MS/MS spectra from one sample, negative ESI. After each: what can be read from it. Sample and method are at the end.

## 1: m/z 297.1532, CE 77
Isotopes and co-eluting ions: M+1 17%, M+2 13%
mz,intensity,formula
297.1534,100,C16H25O3S- precursor
79.9575,27,
183.0123,24,C8H7O3S-
119.0503,9,C8H7O-
184.0202,5,C8H8O3S-•
101.0610,4,C5H9O2-
140.0845,2,
197.1550,2,C12H21O2-
93.0347,1,C6H5O-
197.0283,1,C9H9O3S-
198.0359,1,
What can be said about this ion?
The ion is C16H25O3S-. Class: Benzene and substituted derivatives. Possibly formed in the source. (p = 1.00). It comes off at 51 s.

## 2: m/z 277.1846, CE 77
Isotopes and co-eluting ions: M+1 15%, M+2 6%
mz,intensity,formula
277.1841,100,C14H29O3S- precursor
79.9575,63,
205.1601,10,C14H21O-
59.0139,5,C2H3O2-
233.1913,2,
80.9652,2,
What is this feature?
C14H29O3S-; most likely C14H30O3S as [M-H]-. No structure assigned. Class: Organic sulfonic acids and derivatives. (p = 0.97). It comes off at 51 s.
Candidates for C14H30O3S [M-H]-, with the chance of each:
tetradecane-1-sulfonic acid, CCCCCCCCCCCCCCS(=O)(=O)O 0.46
tetradecane-6-sulfonic acid, CCCCCCCCC(CCCCC)S(=O)(=O)O 0.03
tetradecane-5-sulfonic acid, CCCCCCCCCC(CCCC)S(=O)(=O)O 0.03
other 0.48

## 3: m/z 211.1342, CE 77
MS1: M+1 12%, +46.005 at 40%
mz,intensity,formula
167.1443,100,C11H19O-
154.0638,59,C8H10O3-•
211.1341,41,C12H19O3- precursor
111.0820,30,C7H11O-
109.0659,26,C7H9O-
139.0401,7,C7H7O3-
57.0346,6,C3H5O-
125.0973,5,C8H13O-
99.0456,5,C5H7O2-
193.8416,4,
Annotation?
The ion is C12H19O3-. (p = 1.00). It comes off at 51 s.

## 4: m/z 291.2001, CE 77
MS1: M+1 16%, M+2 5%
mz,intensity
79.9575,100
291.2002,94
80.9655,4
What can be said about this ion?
C15H31O3S-; most likely C15H32O3S as [M-H]-. No structure assigned. (p = 0.99). It comes off at 52 s.
Candidates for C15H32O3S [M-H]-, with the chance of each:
pentadecane-1-sulfonic acid, CCCCCCCCCCCCCCCS(=O)(=O)O 0.29
other 0.71

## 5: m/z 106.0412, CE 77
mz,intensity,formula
106.0413,100,C5H4N3- precursor
41.0146,75,
65.0148,13,C3HN2-
64.0193,10,C4H2N-
Annotation?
C5H4N3-; most likely C5H5N3 as [M-H]-. No structure assigned. (p = 0.90). It comes off at 52 s.
Candidates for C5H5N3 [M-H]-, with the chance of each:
5-ethynyl-1H-imidazol-2-amine, C#Cc1cnc(N)[nH]1 0.11
CC(CC#N)=NC#N (in silico) 0.04
other 0.85

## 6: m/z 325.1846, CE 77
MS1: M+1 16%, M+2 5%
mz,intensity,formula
325.1849,100,C18H29O3S- precursor
79.9575,20,
183.0123,17,C8H7O3S-
119.0504,7,C8H7O-
184.0202,3,C8H8O3S-•
93.0347,1,C6H5O-
197.0282,1,C9H9O3S-
170.0047,1,
Best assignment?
C18H29O3S-; most likely C18H30O3S as [M-H]-. No structure assigned. Class: Benzene and substituted derivatives. (p = 0.99). It comes off at 52 s.
Candidates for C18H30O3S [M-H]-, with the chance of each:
4-dodecan-3-ylbenzenesulfonic acid, CCCCCCCCCC(CC)c1ccc(S(=O)(=O)O)cc1 0.14
2-dodecan-3-ylbenzenesulfonic acid, CCCCCCCCCC(CC)c1ccccc1S(=O)(=O)O 0.05
4-dodecan-2-ylbenzenesulfonic acid, CCCCCCCCCCC(C)c1ccc(S(=O)(=O)O)cc1 0.05
other 0.76

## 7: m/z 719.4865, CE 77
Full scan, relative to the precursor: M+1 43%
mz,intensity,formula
253.2175,100,C16H29O2-
255.2330,39,C16H31O2-
78.9591,26,O3P-
152.9960,11,C3H6O5P-
719.4880,4,C38H72O10P- precursor
171.0065,3,
What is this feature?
Fragments are those of a phosphatidylglycerol (or its isomer BMP). Mass fits PG 16:0_16:1, C38H73O10P, as [M-H]-. Double-bond positions are not determined. It comes off at 52 s.

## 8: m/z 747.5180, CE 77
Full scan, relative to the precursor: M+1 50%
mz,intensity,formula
281.2487,100,C18H33O2-
255.2330,39,C16H31O2-
78.9591,25,O3P-
152.9960,11,C3H6O5P-
253.2173,5,C16H29O2-
747.5176,5,C40H76O10P- precursor
171.0063,3,
Identity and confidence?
Fragments are those of a phosphatidylglycerol (or its isomer BMP). Mass fits PG 16:0_18:1, C40H77O10P, as [M-H]-. Chain lengths come from the fragments; sn-positions and double-bond positions are open. It comes off at 53 s.

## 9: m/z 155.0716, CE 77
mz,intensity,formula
113.0610,100,C6H9O2-
95.0506,69,C6H7O-
155.0709,48,C8H11O3- precursor
137.0611,26,C8H9O2-
59.0139,17,C2H3O2-
111.0455,15,C6H7O2-
43.0191,13,C2H3O-
111.0815,13,C7H11O-
109.0660,12,C7H9O-
57.0347,11,C3H5O-
41.0034,11,C2HO-
41.9986,9,
118.8591,8,
65.8998,8,
64.0666,8,
133.0862,7,
Best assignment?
The ion is C8H11O3-. (p = 1.00). It comes off at 54 s.

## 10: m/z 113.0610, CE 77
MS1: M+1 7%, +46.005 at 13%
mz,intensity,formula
95.0505,100,C6H7O-
69.0347,81,C4H5O-
113.0610,77,C6H9O2- precursor
68.9960,61,
41.0034,54,C2HO-
98.0379,44,
51.9596,19,
What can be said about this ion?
C6H9O2-; most likely C6H10O2 as [M-H]-. No structure assigned. Class: Organooxygen compounds. (p = 0.98). It comes off at 54 s.
Candidates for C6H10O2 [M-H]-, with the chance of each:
2,3-hexanedione, CCCC(=O)C(C)=O 0.17
2-hydroxy-2,3,3-trimethylcyclopropan-1-one, CC1(C)C(=O)C1(C)O 0.06
3-hydroxy-3-methylpent-4-en-2-one, C=CC(C)(O)C(C)=O 0.05
5-hydroxy-3-methylpent-4-en-2-one, CC(=O)C(C)C=CO 0.04
Hexane-2,5-dione, CC(=O)CCC(C)=O 0.04
other 0.64

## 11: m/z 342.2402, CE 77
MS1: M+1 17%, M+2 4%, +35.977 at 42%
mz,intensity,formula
116.0719,100,C5H10NO2-
342.2410,48,C17H32N3O4- precursor
185.1662,36,C10H21N2O-
298.2500,34,C16H32N3O2-
130.0875,32,C6H12NO2-
225.1611,19,C12H21N2O2-
129.1035,16,C6H13N2O-
197.1664,5,C11H21N2O-
195.1507,4,C11H19N2O-
82.0663,4,
211.1467,3,
242.1882,3,
What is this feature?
The ion is C17H32N3O4-. (p = 1.00). It comes off at 54 s.

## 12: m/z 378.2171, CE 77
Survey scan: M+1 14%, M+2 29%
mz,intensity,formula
342.2401,100,C17H32N3O4-
116.0723,56,C5H10NO2-
130.0875,33,C6H12NO2-
185.1665,22,C10H21N2O-
298.2520,21,
211.1451,15,C11H19N2O2-
225.1597,12,
67.9728,10,
What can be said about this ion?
C17H33ClN3O4-; most likely C17H33N3O4 as [M+Cl]-. No structure assigned. (p = 0.94). It comes off at 55 s.

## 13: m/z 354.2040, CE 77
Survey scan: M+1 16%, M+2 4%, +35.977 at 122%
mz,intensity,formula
130.0876,100,C6H12NO2-
223.1092,39,C11H15N2O3-
354.2043,37,C17H28N3O5- precursor
310.2140,23,C16H28N3O3-
180.1030,11,C10H14NO2-
197.1300,11,C10H17N2O2-
127.0518,8,C5H7N2O2-
82.0301,7,C4H4NO-
109.0411,5,C5H5N2O-
199.1826,5,C11H23N2O-
253.1434,5,
179.1190,4,C10H15N2O-
169.0998,3,
209.1650,3,
Which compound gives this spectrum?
The ion is C17H28N3O5-. (p = 1.00). It comes off at 55 s.

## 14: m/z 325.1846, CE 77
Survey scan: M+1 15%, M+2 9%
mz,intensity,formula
325.1847,100,C18H29O3S- precursor
79.9575,21,
183.0121,17,C8H7O3S-
119.0507,6,C8H7O-
184.0207,3,C8H8O3S-•
135.1480,1,
249.0535,1,
Best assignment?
C18H29O3S-; most likely C18H30O3S as [M-H]-. No structure assigned. Class: Benzene and substituted derivatives. (p = 0.99). It comes off at 56 s.
Candidates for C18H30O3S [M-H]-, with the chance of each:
4-dodecan-3-ylbenzenesulfonic acid, CCCCCCCCCC(CC)c1ccc(S(=O)(=O)O)cc1 0.14
2-dodecan-3-ylbenzenesulfonic acid, CCCCCCCCCC(CC)c1ccccc1S(=O)(=O)O 0.05
4-dodecan-2-ylbenzenesulfonic acid, CCCCCCCCCCC(C)c1ccc(S(=O)(=O)O)cc1 0.05
other 0.76

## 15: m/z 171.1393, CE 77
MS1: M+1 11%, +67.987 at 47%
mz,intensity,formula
171.1393,100,C10H19O2- precursor
59.0138,8,C2H3O2-
153.0920,8,
127.1136,7,C8H15O-
111.0821,5,C7H11O-
45.9332,4,
What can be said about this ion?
C10H19O2-; most likely C10H20O2 as [M-H]-. No structure assigned. (p = 0.97). It comes off at 56 s.
Candidates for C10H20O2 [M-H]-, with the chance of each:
Capric acid, CCCCCCCCCC(=O)O 0.17
other 0.83

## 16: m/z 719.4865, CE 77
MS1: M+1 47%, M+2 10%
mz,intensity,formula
253.2174,100,C16H29O2-
255.2330,41,C16H31O2-
78.9591,22,O3P-
152.9959,11,C3H6O5P-
719.4852,5,C38H72O10P- precursor
281.2492,4,
171.0069,4,
What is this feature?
Level 3: PG 16:0_16:1 | C38H73O10P | [M-H]-. Chain lengths come from the fragments; sn-positions and double-bond positions are open. It comes off at 56 s.

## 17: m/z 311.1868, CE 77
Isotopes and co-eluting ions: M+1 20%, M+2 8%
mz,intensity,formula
223.2070,100,C15H27O-
267.1968,17,C16H27O3-
79.9575,10,
249.1862,8,C16H25O2-
183.0125,6,
Annotation?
C17H27O5-; most likely C17H28O5 as [M-H]-. No structure assigned. (p = 0.98). It comes off at 57 s.
Candidates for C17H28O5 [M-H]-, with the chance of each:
11-(2-hydroxy-3,4-dimethyl-5-oxofuran-2-yl)undecanoic acid, CC1=C(C)C(O)(CCCCCCCCCCC(=O)O)OC1=O 0.30
COC(C)(C)CCCC(C)CC=C(C(=O)O)C(C)=CC(=O)O 0.07
other 0.63

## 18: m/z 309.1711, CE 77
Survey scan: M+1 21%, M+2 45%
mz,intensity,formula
99.0089,100,C4H3O3-
209.1544,68,C13H21O2-
203.0825,45,
152.0844,29,C9H12O2-•
309.1718,17,C17H25O5- precursor
96.9603,16,
112.0282,15,
208.1111,15,C12H16O3-•
247.1721,8,
95.0140,8,C5H3O2-
167.1076,8,C10H15O2-
221.1919,7,C15H25O-
55.0190,6,C3H3O-
137.0611,6,C8H9O2-
158.0623,6,
111.0203,6,
265.1810,6,C16H25O3-
180.0794,6,
190.0999,5,
What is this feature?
The ion is C17H25O5-. (p = 1.00). It comes off at 57 s.

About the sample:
Species: Escherichia coli
MS platform: Thermo Orbitrap Exploris 240
Material: bacterial cell pellet
Time: 4 h
Dose: 4x MIC
Strain: clinical isolate
Project: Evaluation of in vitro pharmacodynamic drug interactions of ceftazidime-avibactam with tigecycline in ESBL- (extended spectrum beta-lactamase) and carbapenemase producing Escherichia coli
